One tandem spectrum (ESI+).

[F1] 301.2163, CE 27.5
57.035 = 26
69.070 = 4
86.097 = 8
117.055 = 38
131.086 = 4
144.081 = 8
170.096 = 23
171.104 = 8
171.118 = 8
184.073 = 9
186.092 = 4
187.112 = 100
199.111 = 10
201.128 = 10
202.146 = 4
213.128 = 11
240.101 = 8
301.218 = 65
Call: Ion formula C20H29O2+; adduct and structure open.
Annotated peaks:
57.035 C3H5O+
171.118 C13H15+
187.112 C13H15O+
199.111 C14H15O+
201.128 C14H17O+
213.128 C15H17O+
301.218 precursor

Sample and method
Source given for the study: Selaginella moellendorffii
MS platform: Q Exactive
Study: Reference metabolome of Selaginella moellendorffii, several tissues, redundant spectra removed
